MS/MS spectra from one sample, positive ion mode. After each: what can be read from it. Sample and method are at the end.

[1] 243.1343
1. 51.973 35
2. 69.070 83 C5H9+
3. 70.065 97 C4H8N+
4. 72.081 164 C4H10N+
5. 75.882 31
6. 83.061 77
7. 84.045 833 C4H6NO+
8. 84.081 43 C5H10N+
9. 85.048 36
10. 86.097 951 C5H12N+
11. 87.100 52
12. 95.086 61
13. 96.089 36
14. 100.112 90 C6H14N+
15. 102.997 39
16. 103.856 41
17. 103.948 33
18. 112.037 50
19. 120.081 42
20. 127.051 143
21. 129.066 363 C5H9N2O2+
22. 132.102 593 C6H14NO2+
23. 169.134 44 C9H17N2O+ (loss of C2H2O3)
24. 194.923 39
25. 197.129 999 C10H17N2O2+ (loss of CH2O2)
26. 198.132 116
27. 208.895 46
28. 225.161 40
29. 243.135 175 precursor
Annotation: Level 3: related to the [M+H]+ ion of Pyroglutamylvaline, CC(C)C(NC(=O)C1CCC(=O)N1)C(=O)O, with +CH2 (+14.0157 Da). Ion C11H19N2O4+, neutral C11H18N2O4. Likely change: one more CH2 (methylated form or homolog). The link is tentative. Elutes at 0.6 min.

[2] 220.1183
1. 57.070 25 C4H9+
2. 59.050 27 C3H7O+
3. 67.055 20 C5H7+
4. 69.070 38 C5H9+
5. 70.029 21 C3H4NO+
6. 72.045 72 C3H6NO+
7. 73.029 20 C3H5O2+
8. 85.065 67 C5H9O+
9. 86.097 30 C5H12N+
10. 90.055 999 C3H8NO2+
11. 91.058 36
12. 95.049 33 C6H7O+
13. 98.024 58 C4H4NO2+
14. 100.039 20 C4H6NO2+
15. 103.076 67 C5H11O2+ from *C(O)C(C)(C)CO
16. 116.035 164 C4H6NO3+ from *C(=O)NCCC(=O)O
17. 124.076 106 C7H10NO+ (loss of C2H8O4)
18. 142.087 46 C7H12NO2+ (loss of C2H6O3)
19. 166.086 25 C9H12NO2+ (loss of 3 H2O)
20. 174.113 25 C8H16NO3+ (loss of CH2O2)
21. 184.097 235 C9H14NO3+ (loss of 2 H2O)
22. 185.101 22
23. 202.108 329 C9H16NO4+ (loss of H2O)
24. 203.112 34
25. 220.118 377 precursor
Annotation: [M+H]+, C9H17NO5, CC(C)(CO)C(O)C(=O)NCCC(=O)O, pantothenic acid [level 2]. Class: Organic oxygen compounds / Organooxygen compounds. Elutes at 0.6 min.

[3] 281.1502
1. 55.055 38 C4H7+
2. 70.066 25
3. 72.081 972 C4H10N+
4. 73.085 22
5. 87.044 26
6. 89.060 22
7. 91.055 21
8. 110.072 39
9. 116.071 46
10. 119.050 44 C8H7O+
11. 121.066 26
12. 136.076 999 C8H10NO+
13. 137.079 98
14. 165.055 89 C9H9O3+
15. 180.077 21
16. 182.082 142 C9H12NO3+ (loss of C5H9NO)
17. 200.202 27
18. 250.131 21
19. 263.128 35
20. 264.123 28
21. 281.150 122 precursor
Annotation: Level 3: C14H20N2O4 | [M+H]+ | Val-Tyr or isomer | CC(C)C(N)C(=O)NC(Cc1ccc(O)cc1)C(=O)O The spectrum does not separate it from Tyrosyl-Valine (CC(C)C(NC(=O)C(N)Cc1ccc(O)cc1)C(=O)O). Elutes at 0.6 min.

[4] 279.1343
1. 70.066 110 C4H8N+ pyrrolinium (proline/pyrrolidine immonium)
2. 72.081 213 C4H10N+
3. 80.948 35
4. 91.054 42 C7H7+ benzyl/tropylium
5. 114.055 26 C5H8NO2+ from *N1CCCC1C(=O)O
6. 116.071 776 C5H10NO2+ from *N1CCCC1C(=O)O
7. 117.074 46
8. 119.049 44 C8H7O+
9. 121.065 30 C8H9O+
10. 136.076 999 C8H10NO+ tyrosine immonium
11. 137.080 83
12. 147.045 26 C9H7O2+
13. 149.024 53 C8H5O3+
14. 165.055 24
15. 182.082 41
16. 262.108 31 C14H16NO4+ (loss of NH3)
17. 279.134 140 precursor
Annotation: [M+H]+ of tyrosyl-proline (C14H18N2O4); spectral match. NC(Cc1ccc(O)cc1)C(=O)N1CCCC1C(=O)O. Elutes at 0.6 min.

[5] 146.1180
1. 55.055 21
2. 58.066 29
3. 60.081 156 C3H10N+ (loss of C4H6O2)
4. 69.070 21
5. 72.081 139 C4H10N+ (loss of C3H6O2)
6. 78.997 22
7. 84.045 54 C4H6NO+ (loss of C3H10O)
8. 84.081 147 C5H10N+ (loss of C2H6O2)
9. 86.060 22
10. 86.097 999 C5H12N+ (loss of C2H4O2)
11. 87.044 264 C4H7O2+ (loss of C3H9N)
12. 87.100 65
13. 88.048 22
14. 88.953 24
15. 97.008 32
16. 100.076 48 C5H10NO+ (loss of C2H6O)
17. 100.112 277 C6H14N+ (loss of CH2O2)
18. 101.060 25
19. 101.116 41
20. 112.112 47
21. 118.065 23
22. 118.968 38
23. 120.024 27
24. 123.965 74
25. 124.064 34
26. 128.020 40
27. 128.071 31
28. 128.107 22
29. 129.139 25
30. 130.008 31
31. 130.050 28
32. 130.087 58 C6H12NO2+ (loss of CH4)
33. 137.072 41
34. 146.118 436 precursor
Annotation: The ion is C7H16NO2+. Likely class: Carboxylic acids and derivatives. Elutes at 0.8 min.

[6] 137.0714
1. 55.935 52
2. 67.055 47 C5H7+ (loss of C2H2N2O)
3. 72.937 30
4. 73.875 20
5. 79.055 21 C6H7+ (loss of CH2N2O)
6. 80.050 21 C5H6N+ (loss of C2H3NO)
7. 81.070 45 C6H9+ (loss of CN2O)
8. 82.065 81 C5H8N+ (loss of C2HNO)
9. 88.969 20
10. 89.889 23
11. 91.054 134
12. 91.871 20
13. 92.058 22
14. 93.070 46
15. 94.065 44 C6H8N+ (loss of HNCO)
16. 95.060 307 C5H7N2+ (loss of C2H2O)
17. 95.085 31
18. 96.044 144 C5H6NO+ (loss of C2H3N)
19. 96.064 34
20. 96.081 36
21. 108.081 25
22. 109.065 42
23. 109.102 23
24. 110.060 98 C6H8NO+ (loss of HCN)
25. 110.097 55
26. 111.055 69 C5H7N2O+ (loss of C2H2)
27. 111.067 20
28. 113.964 65
29. 120.045 75 C7H6NO+ (loss of NH3)
30. 123.068 28
31. 128.951 131
32. 131.975 21
33. 134.927 21
34. 137.071 999 precursor
Annotation: The ion is C7H9N2O+. Elutes at 0.9 min.

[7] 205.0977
1. 90.977 45
2. 99.044 20
3. 116.053 29
4. 118.065 61 C8H8N+ (loss of C3H5NO2)
5. 119.086 20
6. 120.081 26
7. 128.951 40
8. 132.081 45 C9H10N+ (loss of C2H3NO2)
9. 144.081 167 C10H10N+ (loss of CH3NO2)
10. 146.060 835 C9H8NO+ (loss of C2H5NO)
11. 147.064 87
12. 159.092 100 C10H11N2+ (loss of CH2O2)
13. 163.941 29
14. 170.061 45 C11H8NO+ (loss of H2O + NH3)
15. 188.071 999 C11H10NO2+ (loss of NH3)
16. 189.075 140
17. 205.098 66 precursor
Annotation: [M+H]+ of Tryptophan (C11H12N2O2); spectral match. NC(Cc1c[nH]c2ccccc12)C(=O)O Could also be O=C(O)CNCc1c[nH]c2ccccc12. Elutes at 1.0 min.

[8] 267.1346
1. 56.050 59 C3H6N+
2. 74.060 999 C3H8NO+
3. 96.045 51
4. 115.870 45
5. 120.081 363 C8H10N+
6. 121.102 65
7. 122.834 46
8. 136.076 140 C8H10NO+
9. 139.076 52
10. 166.086 452 C9H12NO2+
11. 167.090 79
12. 169.821 59
13. 170.035 54
14. 221.129 105 C12H17N2O2+ (loss of CH2O2)
15. 267.134 298 precursor
Annotation: Formula C13H18N2O4, ion [M+H]+. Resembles H-Thr-Phe-OH (CC(O)C(N)C(=O)NC(Cc1ccccc1)C(=O)O) but not peak for peak; possibly an isomer. Belongs to Organic acids and derivatives > Carboxylic acids and derivatives. Elutes at 1.0 min.

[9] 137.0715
1. 55.018 29 C3H3O+ (loss of C4H6N2)
2. 55.935 101
3. 66.014 22
4. 67.055 28 C5H7+ (loss of C2H2N2O)
5. 71.074 24
6. 72.937 24
7. 79.055 32 C6H7+ (loss of CH2N2O)
8. 81.070 73 C6H9+ (loss of CN2O)
9. 82.065 57 C5H8N+ (loss of C2HNO)
10. 83.049 40 C5H7O+ (loss of C2H2N2)
11. 88.969 32
12. 90.948 23
13. 91.054 156
14. 92.058 39
15. 93.070 40
16. 94.065 27 C6H8N+ (loss of HNCO)
17. 95.061 406 C5H7N2+ (loss of C2H2O)
18. 95.086 37
19. 96.044 166 C5H6NO+ (loss of C2H3N)
20. 109.065 48
21. 109.076 43 C6H9N2+ (loss of CO)
22. 110.060 101 C6H8NO+ (loss of HCN)
23. 110.097 61
24. 111.056 44 C5H7N2O+ (loss of C2H2)
25. 113.964 87
26. 114.971 41
27. 116.972 44
28. 119.049 28
29. 120.045 115 C7H6NO+ (loss of NH3)
30. 128.951 163
31. 137.071 999 precursor
Annotation: The ion is C7H9N2O+. Elutes at 1.4 min.

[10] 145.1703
1. 55.055 21
2. 58.066 26
3. 60.081 52 C3H10N+ (loss of C5H11N)
4. 71.049 33
5. 72.081 142 C4H10N+ (loss of C4H11N)
6. 84.081 22
7. 84.960 100
8. 85.029 26
9. 85.963 24
10. 86.060 24
11. 86.097 60 C5H12N+ (loss of C3H9N)
12. 87.044 62
13. 97.008 25
14. 98.096 25
15. 99.044 83
16. 100.076 71
17. 100.112 999 C6H14N+ (loss of C2H7N)
18. 101.060 49
19. 101.116 72
20. 102.971 25
21. 103.956 54
22. 104.009 24
23. 105.954 26
24. 111.044 22
25. 115.119 50
26. 116.997 21
27. 118.065 35
28. 118.968 51
29. 121.966 193
30. 122.020 572
31. 123.965 62
32. 128.020 59
33. 128.144 33
Annotation: Ion C8H21N2+, likely [M+H]+ of C8H20N2; structure open. Likely class: Organonitrogen compounds. Elutes at 2.0 min.

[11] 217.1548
1. 72.081 57 C4H10N+
2. 80.948 209
3. 82.945 60
4. 86.097 573 C5H12N+
5. 87.044 37
6. 90.977 60
7. 91.891 34
8. 144.081 38
9. 146.118 999 C7H16NO2+ (loss of C3H5NO)
10. 147.121 56
11. 157.134 88 C8H17N2O+ (loss of C2H4O2)
12. 165.091 54
13. 170.948 37
14. 176.972 100
15. 183.102 34
16. 217.155 41 precursor
Annotation: Ion C10H21N2O3+, likely [M+H]+ of C10H20N2O3; structure open. Likely class: Carboxylic acids and derivatives. Elutes at 2.0 min.
Possible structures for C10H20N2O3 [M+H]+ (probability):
  COC(=O)C(CC(C)C)NC(=O)C(C)N (in silico), p=0.07
  CCC(C)C(NC(=O)C(C)N)C(=O)OC (in silico), p=0.03
  none of these, p=0.90

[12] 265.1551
1. 55.055 73 C4H7+
2. 72.081 999 C4H10N+
3. 73.084 72
4. 84.081 49 C5H10N+
5. 86.096 63 C5H12N+
6. 91.888 38
7. 109.065 40
8. 116.071 56 C5H10NO2+
9. 117.074 60
10. 120.081 132 C8H10N+
11. 128.954 47
12. 132.119 38
13. 156.901 37
14. 166.086 191 C9H12NO2+ (loss of C5H9NO)
15. 219.138 40
16. 236.881 42
17. 251.136 43
18. 265.155 157 precursor
Annotation: Formula C14H20N2O3, ion [M+H]+. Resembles Valylphenylalanine (CC(C)C(N)C(=O)NC(Cc1ccccc1)C(=O)O) but not peak for peak; possibly an isomer. Elutes at 2.1 min.

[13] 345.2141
1. 57.081 74
2. 65.995 57
3. 72.081 636 C4H10N+
4. 80.948 73
5. 82.050 71
6. 84.892 59
7. 85.950 52
8. 86.097 874 C5H12N+
9. 87.056 97 C3H7N2O+
10. 89.060 182 C4H9O2+
11. 90.977 99
12. 116.071 103 C5H10NO2+
13. 127.087 109 C6H11N2O+
14. 132.103 91 C6H14NO2+
15. 133.086 76 C6H13O3+
16. 141.103 286 C7H13N2O+
17. 155.118 142 C8H15N2O+
18. 169.098 133 C8H13N2O2+
19. 183.114 204 C9H15N2O2+
20. 186.124 999 C8H16N3O2+
21. 187.128 78
22. 200.140 571 C9H18N3O2+
23. 201.124 667 C9H17N2O3+
24. 214.119 219 C9H16N3O3+
25. 226.129 74
26. 228.135 177 C10H18N3O3+
27. 231.171 109 C11H23N2O3+
28. 307.665 70
29. 309.756 84
Annotation: Ion C15H29N4O5+, likely [M+H]+ of C15H28N4O5; structure open. Elutes at 2.1 min.

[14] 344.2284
1. 72.057 56
2. 72.081 289
3. 79.110 62
4. 86.097 229
5. 89.060 999 C4H9O2+
6. 96.083 70
7. 107.021 56
8. 116.071 73
9. 120.081 73
10. 132.102 81
11. 133.086 485 C6H13O3+
12. 165.171 60
13. 177.112 71 C8H17O4+
14. 187.108 797
15. 194.118 78
16. 215.103 98
17. 327.202 306 C14H31O8+ (loss of NH3)
Annotation: The ion is C14H34NO8+. Likely class: Organooxygen compounds. Elutes at 2.2 min.

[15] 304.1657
1. 55.055 47 C4H7+
2. 59.993 42
3. 60.045 53 C2H6NO+
4. 72.081 999 C4H10N+
5. 79.904 48
6. 84.081 80 C5H10N+
7. 86.097 97 C5H12N+
8. 90.977 655
9. 105.974 58
10. 116.071 73 C5H10NO2+
11. 127.087 66 C6H11N2O+
12. 130.066 107 C9H8N+
13. 132.081 151 C9H10N+
14. 144.081 194 C10H10N+
15. 158.909 47
16. 159.092 656 C10H11N2+
17. 160.095 72
18. 170.060 110 C11H8NO+
19. 171.053 50
20. 173.129 90 C8H17N2O2+
21. 188.071 798 C11H10NO2+
22. 189.074 110
23. 205.098 579 C11H13N2O2+ (loss of C5H9NO)
24. 208.949 59
25. 240.127 54
26. 253.881 72
27. 287.139 351 C16H19N2O3+ (loss of NH3)
28. 304.166 118 precursor
Annotation: [M+H]+ of C16H21N3O3. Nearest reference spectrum Val-trp, CC(C)C(N)C(=O)NC(Cc1c[nH]c2ccccc12)C(=O)O; the fit is partial, so an isomer is as likely. Elutes at 2.3 min.

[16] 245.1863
1. 69.070 32 C5H9+
2. 72.081 138 C4H10N+
3. 86.097 999 C5H12N+
4. 87.100 57
5. 108.028 27
6. 124.087 105
7. 132.102 278 C6H14NO2+
8. 147.060 26
9. 157.102 33
10. 185.165 43 C10H21N2O+ (loss of C2H4O2)
11. 210.922 32
12. 221.931 39
13. 245.186 64 precursor
Annotation: C12H24N2O3, seen as [M+H]+. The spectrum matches H-Leu-Ile-OH, CCC(C)C(NC(=O)C(N)CC(C)C)C(=O)O (MSI level 2). No standard was run, so an isomer is possible. Compound class: Organic acids and derivatives > Carboxylic acids and derivatives. Elutes at 2.5 min.

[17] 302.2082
1. 68.989 56
2. 75.056 54 C2H7N2O+
3. 86.097 816 C5H12N+
4. 91.889 97
5. 104.860 53
6. 124.076 75 C7H10NO+
7. 125.995 60
8. 132.102 108 C6H14NO2+
9. 143.118 999 C7H15N2O+
10. 144.122 69
11. 161.060 96 C10H9O2+
12. 165.055 85 C9H9O3+
13. 171.113 179 C8H15N2O2+
14. 179.985 60
15. 180.102 323
16. 184.996 61
17. 221.081 161
Annotation: Ion C14H28N3O4+, likely [M+H]+ of C14H27N3O4; structure open. Elutes at 2.5 min.
Possible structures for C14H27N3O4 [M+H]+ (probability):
  Gly-Ile-Ile, CCC(C)C(NC(=O)C(NC(=O)CN)C(C)CC)C(=O)O, p=0.07
  Gly-Leu-Ile, CCC(C)C(NC(=O)C(CC(C)C)NC(=O)CN)C(=O)O, p=0.04
  Gly-Ile-Leu, CCC(C)C(NC(=O)CN)C(=O)NC(CC(C)C)C(=O)O, p=0.03
  none of these, p=0.86

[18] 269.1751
1. 81.070 78 C6H9+
2. 91.054 42 C7H7+
3. 91.888 35
4. 91.890 27
5. 93.070 66 C7H9+
6. 95.086 115 C7H11+
7. 97.065 27 C6H9O+
8. 105.070 47 C8H9+
9. 107.086 90 C8H11+
10. 109.102 66 C8H13+
11. 115.076 32 C6H11O2+
12. 119.086 65 C9H11+
13. 131.086 29 C10H11+
14. 133.102 100 C10H13+
15. 135.081 141 C9H11O+
16. 135.117 52 C10H15+
17. 147.117 39 C11H15+
18. 159.117 41 C12H15+
19. 171.118 30 C13H15+ (loss of C2H10O4)
20. 173.133 48 C13H17+ (loss of C2H8O4)
21. 175.112 30 C12H15O+ (loss of C3H10O3)
22. 179.107 134 C11H15O2+ (loss of C4H10O2)
23. 182.097 43
24. 187.149 51 C14H19+ (loss of CH6O4)
25. 191.144 32 C13H19O+ (loss of C2H6O3)
26. 193.123 91 C12H17O2+ (loss of C3H8O2)
27. 197.118 277 C11H17O3+ (loss of C4H8O)
28. 198.121 43
29. 203.144 38 C14H19O+ (loss of CH6O3)
30. 205.160 60 C14H21O+ (loss of CH2O2 + H2O)
31. 215.144 56 C15H19O+ (loss of 3 H2O)
32. 233.154 97 C15H21O2+ (loss of 2 H2O)
33. 234.158 28
34. 251.164 71 C15H23O3+ (loss of H2O)
35. 253.107 35
36. 269.175 999 precursor
Annotation: Ion C15H25O4+, likely [M+H]+ of C15H24O4; structure open. Elutes at 2.6 min.

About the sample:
Sample origin: Homo sapiens
Instrument: Q Exactive
Preparation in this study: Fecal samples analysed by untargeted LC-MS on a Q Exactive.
Material: feces
Clinical group: inflammatory bowel disease
Data set: IBD Stool Samples Metabolomics
Tags: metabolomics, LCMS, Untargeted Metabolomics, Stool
